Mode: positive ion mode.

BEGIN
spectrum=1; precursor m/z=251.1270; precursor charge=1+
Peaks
{153.054, 6.4} C8H9O3+ (C6H10O lost)
{177.054, 22.1} C10H9O3+ (C4H10O lost)
{195.065, 100.0} C10H11O4+ (C4H8 lost)
{209.081, 2.1}
{215.106, 1.2}
{233.117, 4.9} C14H17O3+ (H2O lost)
{251.127, 51.6} precursor
END
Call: Composition C14H19O4+; not identified further. Retention 3.0 min.

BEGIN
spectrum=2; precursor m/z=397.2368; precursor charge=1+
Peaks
{147.044, 6.9} C9H7O2+
{147.117, 2.8} C11H15+
{165.054, 2.6} C9H9O3+
{177.054, 6.7} C10H9O3+
{185.132, 2.7} C14H17+
{189.127, 2.7} C13H17O+
{209.079, 3.2}
{217.122, 2.4} C14H17O2+
{243.173, 3.0} C17H23O+
{257.190, 5.7} C18H25O+
{259.132, 3.4} C16H19O3+
{267.173, 3.7} C19H23O+
{271.133, 4.2} C17H19O3+
{273.112, 17.2} C16H17O4+
{285.148, 3.2} C18H21O3+
{285.184, 5.5} C19H25O2+
{287.128, 6.9} C17H19O4+
{295.169, 3.0} C20H23O2+
{299.054, 16.4}
{309.185, 6.7} C21H25O2+ (C4H8O2 lost)
{311.164, 5.8} C20H23O3+ (C5H10O lost)
{313.179, 10.4} C20H25O3+ (C5H8O lost)
{323.165, 3.7} C21H23O3+ (C4H10O lost)
{327.195, 22.0} C21H27O3+ (C4H6O lost)
{328.164, 2.7}
{329.174, 55.2} C20H25O4+ (C5H8 lost)
{337.181, 5.5}
{339.195, 4.1} C22H27O3+ (C3H6O lost)
{341.174, 4.3} C21H25O4+ (C4H8 lost)
{351.230, 4.8} C24H31O2+ (CH2O2 lost)
{355.191, 7.1}
{361.217, 7.7}
{369.242, 6.1} C24H33O3+ (CO lost)
{379.115, 2.6}
{379.226, 36.9} C25H31O3+ (H2O lost)
{397.237, 100.0} precursor
END
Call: Ion formula probably C25H33O4+. Retention 3.0 min.

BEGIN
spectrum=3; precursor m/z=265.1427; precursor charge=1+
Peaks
{153.018, 1.3}
{167.034, 4.9} C8H7O4+ (C7H14 lost)
{191.070, 10.4} C11H11O3+ (C4H10O lost)
{209.080, 100.0} C11H13O4+ (C4H8 lost)
{223.096, 3.0}
{247.132, 3.4}
{265.143, 46.4} precursor
END
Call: Composition C15H21O4+; not identified further. Retention 3.0 min.

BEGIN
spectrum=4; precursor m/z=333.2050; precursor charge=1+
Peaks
{107.085, 4.2} C8H11+
{121.101, 2.2}
{123.116, 8.8} C9H15+
{133.064, 4.1} C9H9O+
{155.070, 3.2}
{163.148, 4.1} C12H19+
{167.033, 3.8}
{171.065, 5.6} C8H11O4+
{175.075, 6.3} C11H11O2+
{189.127, 13.4} C13H17O+
{191.070, 7.9} C11H11O3+
{193.085, 10.7} C11H13O3+
{203.070, 4.1} C12H11O3+
{209.080, 100.0} C11H13O4+
{213.126, 2.7}
{223.096, 11.0} C12H15O4+
{231.137, 14.7} C15H19O2+
{237.111, 7.1} C13H17O4+ (C7H12 lost)
{241.122, 3.2}
{245.117, 5.5} C15H17O3+ (C5H12O lost)
{247.132, 12.9} C15H19O3+ (C5H10O lost)
{249.111, 14.3} C14H17O4+ (C6H12 lost)
{249.148, 13.3} C15H21O3+ (C5H8O lost)
{251.127, 3.7}
{256.964, 3.3}
{259.132, 25.4} C16H19O3+ (C4H10O lost)
{263.127, 17.2} C15H19O4+ (C5H10 lost)
{265.143, 40.6} C15H21O4+ (C5H8 lost)
{273.148, 4.6} C17H21O3+ (C3H8O lost)
{277.143, 46.8} C16H21O4+ (C4H8 lost)
{287.200, 4.9} C19H27O2+ (CH2O2 lost)
{291.158, 5.7} C17H23O4+ (C3H6 lost)
{297.184, 8.5} C20H25O2+ (2 H2O lost)
{305.211, 3.3}
{315.195, 48.7} C20H27O3+ (H2O lost)
{333.205, 90.0} precursor
END
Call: Composition C20H29O4+; not identified further. Retention 3.0 min.

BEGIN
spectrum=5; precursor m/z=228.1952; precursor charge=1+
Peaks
{91.054, 1.8}
{93.069, 4.8} C7H9+
{95.085, 46.8} C7H11+
{97.064, 4.8} C6H9O+
{97.101, 17.5} C7H13+
{99.080, 2.8}
{105.069, 3.3}
{107.085, 4.7} C8H11+
{109.101, 45.9} C8H13+
{111.080, 7.2} C7H11O+
{111.116, 5.0} C8H15+
{115.075, 2.5}
{119.085, 12.8} C9H11+
{121.101, 4.8} C9H13+
{123.080, 4.6} C8H11O+
{123.116, 7.2} C9H15+
{125.096, 3.4}
{127.075, 2.1}
{129.091, 4.1} C7H13O2+ (C6H13N lost)
{133.101, 16.0} C10H13+ (C3H13NO2 lost)
{135.117, 7.6} C10H15+ (C3H11NO2 lost)
{137.096, 10.1}
{141.091, 3.1}
{147.117, 10.3} C11H15+ (C2H11NO2 lost)
{149.132, 8.1} C11H17+ (C2H9NO2 lost)
{151.111, 5.4} C10H15O+ (C3H11NO lost)
{151.148, 15.0} C11H19+ (C2H7NO2 lost)
{155.106, 3.0}
{165.163, 3.8}
{175.148, 100.0} C13H19+ (2 H2O + NH3 lost)
{193.158, 57.6} C13H21O+ (H2O + NH3 lost)
{210.092, 2.3}
{210.185, 57.6} C13H24NO+ (H2O lost)
{211.169, 25.3} C13H23O2+ (NH3 lost)
{228.195, 58.6} precursor
END
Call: Composition C13H26NO2+; not identified further. Likely class: Fatty Acyls. Retention 3.2 min.

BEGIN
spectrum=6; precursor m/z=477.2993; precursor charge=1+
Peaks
{121.101, 2.8} C9H13+
{133.101, 11.1} C10H13+
{135.117, 3.6} C10H15+
{147.117, 2.8} C11H15+
{149.132, 3.1} C11H17+
{283.169, 1.6} C19H23O2+
{305.227, 1.8} C23H29+
{311.164, 2.7} C20H23O3+
{313.180, 1.7} C20H25O3+
{323.236, 5.6} C23H31O+
{325.179, 3.1} C21H25O3+
{327.195, 1.8} C21H27O3+
{333.220, 2.5} C24H29O+
{337.180, 1.7} C22H25O3+
{341.174, 1.9} C21H25O4+
{343.190, 1.8} C21H27O4+
{349.214, 1.9} C24H29O2+
{351.229, 4.5}
{365.242, 1.9}
{367.226, 12.1} C24H31O3+
{375.231, 5.3} C26H31O2+
{381.240, 2.3} C25H33O3+ (C6H8O lost)
{391.227, 4.9} C26H31O3+ (C5H10O lost)
{393.241, 13.7} C26H33O3+ (C5H8O lost)
{395.222, 3.4} C25H31O4+ (C6H10 lost)
{403.226, 2.4} C27H31O3+ (C4H10O lost)
{407.230, 2.4}
{407.248, 2.5}
{417.241, 4.6} C28H33O3+ (C3H8O lost)
{421.237, 4.8} C27H33O4+ (C4H8 lost)
{431.293, 2.3} C30H39O2+ (CH2O2 lost)
{435.252, 6.4} C28H35O4+ (C3H6 lost)
{441.276, 3.2} C31H37O2+ (2 H2O lost)
{449.305, 4.6} C30H41O3+ (CO lost)
{459.289, 21.0} C31H39O3+ (H2O lost)
{477.300, 100.0} precursor
END
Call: Ion formula probably C31H41O4+. Possibly formed in the source. Retention 3.2 min.

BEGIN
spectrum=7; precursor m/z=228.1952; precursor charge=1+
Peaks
{91.054, 1.9}
{93.069, 5.5} C7H9+
{95.085, 46.1} C7H11+
{97.064, 5.3} C6H9O+
{97.101, 18.9} C7H13+
{99.080, 2.2}
{101.059, 1.6}
{105.069, 3.3}
{107.085, 4.4} C8H11+
{109.101, 48.2} C8H13+
{111.080, 7.3} C7H11O+
{111.116, 4.8} C8H15+
{113.096, 1.7}
{115.075, 3.0}
{119.085, 11.8} C9H11+
{121.101, 4.9} C9H13+
{123.080, 4.2} C8H11O+
{123.116, 6.5} C9H15+
{125.096, 3.4}
{127.075, 2.0}
{129.091, 5.0} C7H13O2+ (C6H13N lost)
{133.101, 17.3} C10H13+ (C3H13NO2 lost)
{135.116, 6.6} C10H15+ (C3H11NO2 lost)
{137.096, 9.9}
{141.091, 4.5} C8H13O2+ (C5H13N lost)
{147.117, 10.3} C11H15+ (C2H11NO2 lost)
{149.132, 7.9} C11H17+ (C2H9NO2 lost)
{151.111, 5.4} C10H15O+ (C3H11NO lost)
{151.148, 16.6} C11H19+ (C2H7NO2 lost)
{155.106, 3.2}
{165.163, 4.3} C12H21+ (CH5NO2 lost)
{175.148, 100.0} C13H19+ (2 H2O + NH3 lost)
{193.158, 58.2} C13H21O+ (H2O + NH3 lost)
{210.185, 54.1} C13H24NO+ (H2O lost)
{211.169, 27.9} C13H23O2+ (NH3 lost)
{228.195, 57.2} precursor
END
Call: Composition C13H26NO2+; not identified further. Retention 3.3 min.

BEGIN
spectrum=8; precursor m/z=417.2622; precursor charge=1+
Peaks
{135.117, 2.0}
{149.132, 2.9} C11H17+
{173.132, 1.1} C13H17+
{175.133, 1.0}
{187.147, 1.4} C14H19+
{241.195, 1.2}
{247.133, 1.1}
{255.138, 1.1} C17H19O2+
{256.965, 1.3}
{259.205, 1.8}
{269.189, 1.3}
{273.148, 3.8} C17H21O3+
{301.143, 2.6}
{311.164, 1.2}
{311.200, 3.3} C21H27O2+
{313.179, 3.9}
{325.179, 6.2}
{329.210, 6.0} C21H29O3+ (C4H8O2 lost)
{331.190, 3.0}
{339.194, 5.8}
{341.210, 1.6}
{343.190, 18.5}
{353.247, 3.1} C24H33O2+ (CH2O2 + H2O lost)
{357.206, 2.1}
{363.231, 6.7} C25H31O2+ (3 H2O lost)
{371.257, 4.1} C24H35O3+ (CH2O2 lost)
{381.241, 100.0} C25H33O3+ (2 H2O lost)
{399.179, 1.2}
{399.252, 68.9} C25H35O4+ (H2O lost)
{417.264, 29.8} precursor
END
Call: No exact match. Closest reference: 12-Ketolithocholic acid, CC(CCC(=O)O)C1CCC2C3CCC4CC(O)CCC4(C)C3CC(=O)C12C ([M+H-H2O]+ 373.2737), shifted by +43.9898 (+CO2). 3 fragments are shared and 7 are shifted. That gives C25H37O5+. The link is tentative. Retention 3.4 min.

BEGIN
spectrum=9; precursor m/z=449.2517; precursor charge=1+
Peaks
{113.059, 2.7}
{149.132, 5.8} C11H17+
{233.116, 3.6}
{249.147, 2.6}
{259.132, 2.7}
{273.148, 3.0}
{273.184, 2.6}
{275.127, 4.5} C16H19O4+
{275.199, 4.3} C18H27O2+
{283.169, 4.0}
{297.184, 3.5}
{299.200, 11.0} C20H27O2+
{301.179, 11.2} C19H25O3+
{305.137, 3.4}
{315.195, 4.6} C20H27O3+
{319.189, 6.4} C19H27O4+
{325.179, 8.2}
{327.158, 3.1}
{329.174, 4.5} C20H25O4+
{341.247, 3.8}
{343.190, 21.9} C21H27O4+
{345.169, 7.1} C20H25O5+
{347.184, 2.8}
{351.231, 4.4} C24H31O2+ (CH6O5 lost)
{361.200, 10.3} C21H29O5+ (C4H8O2 lost)
{363.179, 3.6}
{367.225, 3.7}
{369.242, 15.0} C24H33O3+ (CH4O4 lost)
{381.189, 4.4} C20H29O7+ (C5H8 lost)
{385.237, 18.6} C24H33O4+ (CH2O2 + H2O lost)
{387.252, 13.6} C24H35O4+ (CH2O3 lost)
{395.220, 10.2} C25H31O4+ (3 H2O lost)
{403.247, 4.9} C24H35O5+ (CH2O2 lost)
{413.231, 37.8} C25H33O5+ (2 H2O lost)
{431.241, 100.0} C25H35O6+ (H2O lost)
{449.252, 55.5} precursor
END
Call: C25H37O7+; most likely C25H36O7 as [M+H]+. No structure assigned. Retention 3.4 min.

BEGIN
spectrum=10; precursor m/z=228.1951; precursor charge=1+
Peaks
{91.053, 2.3}
{93.069, 5.0} C7H9+
{95.085, 45.3} C7H11+
{97.064, 5.4} C6H9O+
{97.101, 19.2} C7H13+
{99.080, 2.5}
{105.069, 4.1} C8H9+
{107.085, 4.7} C8H11+
{109.101, 44.5} C8H13+
{111.080, 6.6} C7H11O+
{111.117, 4.9} C8H15+
{115.075, 3.3}
{119.085, 13.0} C9H11+
{121.101, 4.9} C9H13+
{123.080, 4.5} C8H11O+
{123.116, 6.5} C9H15+
{125.096, 2.9}
{127.075, 2.2}
{127.111, 1.6}
{129.091, 4.3} C7H13O2+ (C6H13N lost)
{133.101, 16.4} C10H13+ (C3H13NO2 lost)
{135.117, 6.7} C10H15+ (C3H11NO2 lost)
{137.096, 10.1}
{141.091, 3.9}
{147.117, 11.4} C11H15+ (C2H11NO2 lost)
{149.132, 8.1} C11H17+ (C2H9NO2 lost)
{151.111, 5.7} C10H15O+ (C3H11NO lost)
{151.148, 15.0} C11H19+ (C2H7NO2 lost)
{155.106, 3.7}
{165.164, 4.1} C12H21+ (CH5NO2 lost)
{175.148, 100.0} C13H19+ (2 H2O + NH3 lost)
{193.158, 60.4} C13H21O+ (H2O + NH3 lost)
{200.201, 4.4} C12H26NO+ (CO lost)
{210.185, 53.0} C13H24NO+ (H2O lost)
{211.169, 27.0} C13H23O2+ (NH3 lost)
{228.195, 60.5} precursor
END
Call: Composition C13H26NO2+; not identified further. Likely class: Fatty Acyls. Retention 3.4 min.

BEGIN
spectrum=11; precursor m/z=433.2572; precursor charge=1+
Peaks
{187.148, 2.6}
{235.133, 1.6}
{257.189, 3.7} C18H25O+
{259.132, 3.6} C16H19O3+
{259.205, 3.7} C18H27O+
{271.131, 1.6}
{275.127, 2.1}
{275.200, 5.2} C18H27O2+
{277.143, 3.5}
{285.148, 2.3}
{285.184, 5.9} C19H25O2+
{289.143, 3.9} C17H21O4+
{293.136, 2.8}
{299.200, 1.5}
{303.158, 3.2}
{303.195, 5.0} C19H27O3+
{309.184, 3.8}
{311.164, 3.3}
{313.179, 2.4}
{325.178, 2.3}
{327.195, 22.5} C21H27O3+
{329.174, 4.9} C20H25O4+
{337.179, 1.6}
{341.175, 1.5}
{343.190, 1.8}
{345.205, 16.3} C21H29O4+ (C4H8O2 lost)
{347.185, 9.7} C20H27O5+ (C5H10O lost)
{355.192, 7.5}
{365.195, 8.2} C20H29O6+ (C5H8 lost)
{369.242, 7.3} C24H33O3+ (CH2O2 + H2O lost)
{373.200, 14.6} C22H29O5+ (C3H8O lost)
{379.226, 9.6} C25H31O3+ (3 H2O lost)
{387.252, 9.4} C24H35O4+ (CH2O2 lost)
{397.236, 48.7} C25H33O4+ (2 H2O lost)
{415.247, 88.1} C25H35O5+ (H2O lost)
{433.258, 100.0} precursor
END
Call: Composition C25H37O6+; not identified further. Retention 3.5 min.

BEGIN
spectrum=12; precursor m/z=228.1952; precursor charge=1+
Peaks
{91.054, 1.5}
{93.069, 5.2} C7H9+
{95.085, 45.8} C7H11+
{97.064, 4.6} C6H9O+
{97.101, 18.5} C7H13+
{99.080, 2.3}
{105.069, 2.4}
{107.085, 4.6} C8H11+
{109.101, 47.8} C8H13+
{111.080, 7.9} C7H11O+
{111.116, 5.3} C8H15+
{113.096, 1.2}
{115.075, 3.4}
{119.085, 12.5} C9H11+
{121.101, 4.8} C9H13+
{123.080, 4.6} C8H11O+
{123.116, 8.0} C9H15+
{125.096, 3.3}
{127.075, 2.4}
{129.091, 5.3} C7H13O2+ (C6H13N lost)
{133.101, 18.6} C10H13+ (C3H13NO2 lost)
{135.117, 7.4} C10H15+ (C3H11NO2 lost)
{137.096, 11.1}
{141.091, 3.4}
{147.117, 10.6} C11H15+ (C2H11NO2 lost)
{149.132, 7.8} C11H17+ (C2H9NO2 lost)
{151.111, 6.1} C10H15O+ (C3H11NO lost)
{151.148, 14.7} C11H19+ (C2H7NO2 lost)
{155.106, 3.7}
{165.163, 4.5} C12H21+ (CH5NO2 lost)
{175.148, 100.0} C13H19+ (2 H2O + NH3 lost)
{193.158, 58.8} C13H21O+ (H2O + NH3 lost)
{200.201, 5.6} C12H26NO+ (CO lost)
{210.185, 56.4} C13H24NO+ (H2O lost)
{211.169, 27.0} C13H23O2+ (NH3 lost)
{228.195, 61.5} precursor
END
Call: Composition C13H26NO2+; not identified further. Retention 3.6 min.

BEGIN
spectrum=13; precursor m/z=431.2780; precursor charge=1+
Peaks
{149.132, 1.8}
{259.206, 1.2}
{273.148, 2.6}
{287.164, 1.5}
{311.200, 2.4}
{315.158, 1.2}
{325.179, 1.9}
{327.195, 2.5}
{329.211, 4.0} C21H29O3+
{339.195, 3.5}
{343.190, 2.1}
{345.204, 2.0}
{353.210, 3.6}
{357.205, 14.1} C22H29O4+ (C4H10O lost)
{361.200, 2.2}
{367.261, 2.5}
{371.221, 2.1}
{377.246, 3.5}
{385.272, 3.1}
{395.257, 100.0} C26H35O3+ (2 H2O lost)
{413.267, 64.0} C26H37O4+ (H2O lost)
{431.279, 64.8} precursor
END
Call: Composition C26H39O5+; not identified further. Retention 3.6 min.

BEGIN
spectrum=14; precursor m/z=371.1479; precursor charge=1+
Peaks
{147.044, 4.5} C9H7O2+
{150.077, 3.6}
{151.081, 0.8}
{179.033, 10.2} C9H7O4+
{193.049, 0.6}
{233.080, 28.0} C13H13O4+
{251.091, 37.6} C13H15O5+
{299.091, 31.3} C17H15O5+ (C4H8O lost)
{311.091, 0.7}
{311.127, 0.7}
{329.136, 0.7}
{353.138, 22.8} C21H21O5+ (H2O lost)
{353.202, 0.9}
{353.226, 1.1}
{371.148, 100.0} precursor
END
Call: Composition C21H23O6+; not identified further. Retention 3.6 min.

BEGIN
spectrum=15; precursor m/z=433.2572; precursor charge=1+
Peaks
{187.148, 5.9} C14H19+
{205.158, 4.4} C14H21O+
{217.158, 2.9} C15H21O+
{235.132, 4.5} C14H19O3+
{241.194, 3.8} C18H25+
{257.189, 4.6} C18H25O+
{259.132, 8.8} C16H19O3+
{259.205, 8.9} C18H27O+
{275.127, 4.3} C16H19O4+
{275.200, 4.2} C18H27O2+
{277.143, 8.7} C16H21O4+
{277.215, 3.0} C18H29O2+
{285.184, 8.0} C19H25O2+
{289.143, 11.5} C17H21O4+
{293.137, 8.6} C16H21O5+
{301.216, 2.6} C20H29O2+
{303.195, 13.8} C19H27O3+
{307.152, 3.7} C17H23O5+
{321.205, 2.6} C19H29O4+
{327.195, 11.0} C21H27O3+
{329.174, 6.0} C20H25O4+
{345.205, 15.6} C21H29O4+ (C4H8O2 lost)
{347.184, 24.6} C20H27O5+ (C5H10O lost)
{355.190, 4.2} C22H27O4+ (C3H10O2 lost)
{359.210, 2.3}
{363.215, 2.4} C21H31O5+ (C4H6O lost)
{365.195, 24.8} C20H29O6+ (C5H8 lost)
{369.241, 3.4} C24H33O3+ (CH2O2 + H2O lost)
{373.199, 6.3} C22H29O5+ (C3H8O lost)
{377.194, 2.8} C21H29O6+ (C4H8 lost)
{379.225, 5.2} C25H31O3+ (3 H2O lost)
{387.251, 3.6} C24H35O4+ (CH2O2 lost)
{397.231, 18.7}
{397.269, 14.5}
{415.245, 41.6} C25H35O5+ (H2O lost)
{433.257, 100.0} precursor
END
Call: Composition C25H37O6+; not identified further. Retention 3.7 min.

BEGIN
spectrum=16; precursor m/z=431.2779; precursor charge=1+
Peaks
{135.117, 2.0}
{149.132, 3.6}
{173.132, 1.0}
{187.148, 1.2}
{247.132, 1.1}
{255.138, 1.3}
{259.205, 1.4}
{261.148, 1.5}
{269.189, 1.8}
{273.147, 4.6} C17H21O3+
{287.164, 1.7}
{289.143, 1.3}
{299.164, 1.1}
{301.178, 1.0}
{311.200, 3.6}
{315.158, 3.4}
{325.179, 2.0}
{327.194, 3.0}
{329.210, 6.4} C21H29O3+
{339.194, 6.6}
{343.190, 1.5}
{345.204, 2.9}
{353.210, 6.9} C23H29O3+ (C3H10O2 lost)
{355.224, 1.3}
{357.205, 19.8} C22H29O4+ (C4H10O lost)
{367.262, 3.1}
{371.221, 2.0}
{377.245, 3.5}
{385.272, 3.2}
{395.257, 100.0} C26H35O3+ (2 H2O lost)
{413.267, 60.3} C26H37O4+ (H2O lost)
{431.278, 31.3} precursor
END
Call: Composition C26H39O5+; not identified further. Retention 3.8 min.

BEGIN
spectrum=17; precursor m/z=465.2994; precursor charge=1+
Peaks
{107.085, 4.9} C8H11+
{109.101, 4.0} C8H13+
{121.101, 6.8} C9H13+
{123.117, 5.6} C9H15+
{133.101, 13.6} C10H13+
{135.117, 25.7} C10H15+
{147.117, 5.0} C11H15+
{149.132, 12.2} C11H17+
{187.148, 3.7} C14H19+
{195.065, 6.2} C10H11O4+
{273.148, 7.3} C17H21O3+
{301.143, 6.2} C18H21O4+
{307.241, 5.0} C23H31+
{311.165, 5.1}
{313.179, 6.3} C20H25O3+
{325.179, 8.1} C21H25O3+
{325.252, 13.2} C23H33O+
{327.195, 5.3} C21H27O3+
{329.175, 6.6} C20H25O4+
{335.236, 8.6} C24H31O+
{339.194, 4.6} C22H27O3+
{343.190, 27.5} C21H27O4+
{363.197, 4.0}
{367.261, 3.6} C25H35O2+ (C5H6O2 lost)
{377.246, 11.8} C26H33O2+ (C4H8O2 lost)
{387.232, 4.2} C27H31O2+ (C3H10O2 lost)
{391.227, 9.3} C26H31O3+ (C4H10O lost)
{395.257, 23.8} C26H35O3+ (C4H6O lost)
{405.242, 16.1} C27H33O3+ (C3H8O lost)
{409.237, 9.8} C26H33O4+ (C4H8 lost)
{419.294, 8.6} C29H39O2+ (CH2O2 lost)
{423.253, 6.0} C27H35O4+ (C3H6 lost)
{429.279, 14.6} C30H37O2+ (2 H2O lost)
{437.304, 10.9} C29H41O3+ (CO lost)
{447.289, 71.3} C30H39O3+ (H2O lost)
{465.300, 100.0} precursor
END
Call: Composition C30H41O4+; not identified further. Retention 3.8 min.

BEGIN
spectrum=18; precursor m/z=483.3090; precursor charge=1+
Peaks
{93.069, 11.2} C7H9+
{99.080, 11.1} C6H11O+
{107.085, 13.1} C8H11+
{109.101, 9.5} C8H13+
{121.101, 9.1} C9H13+
{133.101, 32.7} C10H13+
{135.117, 58.1} C10H15+
{225.075, 29.0} C11H13O5+
{243.174, 22.3} C17H23O+
{275.127, 13.7} C16H19O4+
{293.136, 10.7}
{313.179, 11.4} C20H25O3+
{325.179, 9.3} C21H25O3+
{327.195, 10.3} C21H27O3+
{329.174, 19.2} C20H25O4+
{331.190, 10.4} C20H27O4+
{339.195, 16.9} C22H27O3+
{341.174, 16.7} C21H25O4+
{343.190, 12.7} C21H27O4+
{347.184, 12.8} C20H27O5+
{355.227, 9.8} C23H31O3+
{369.242, 13.0} C24H33O3+
{377.245, 12.0} C26H33O2+
{379.226, 16.1} C25H31O3+
{391.226, 19.0}
{395.257, 41.4} C26H35O3+ (C4H8O2 lost)
{397.237, 28.1} C25H33O4+ (C5H10O lost)
{405.243, 9.7} C27H33O3+ (C3H10O2 lost)
{409.236, 21.5} C26H33O4+ (C4H10O lost)
{415.247, 22.6} C25H35O5+ (C5H8 lost)
{419.294, 8.8} C29H39O2+ (CH2O2 + H2O lost)
{429.279, 12.5} C30H37O2+ (3 H2O lost)
{437.304, 10.9} C29H41O3+ (CH2O2 lost)
{447.289, 63.8} C30H39O3+ (2 H2O lost)
{465.299, 100.0} C30H41O4+ (H2O lost)
{483.311, 83.8} precursor
END
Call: Composition C30H43O5+; not identified further. Retention 3.8 min.

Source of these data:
Source given for the study: soil microbial community
Instrument: LTQ Orbitrap Velos Pro
Preparation in this study: Soil extracted with MPLEx (chloroform/methanol/water); lipid layer analysed by reversed-phase LC-MS/MS (CSH C18, 34 min gradient) on an LTQ Orbitrap Velos Pro, positive mode, HCD and CID.
Method: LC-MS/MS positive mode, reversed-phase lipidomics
Time: 90 min after wet-up
Material: arid grassland soil
Treatment: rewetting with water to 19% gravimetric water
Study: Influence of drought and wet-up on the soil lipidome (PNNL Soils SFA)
Keywords: soil lipidomics, drought, wet-up
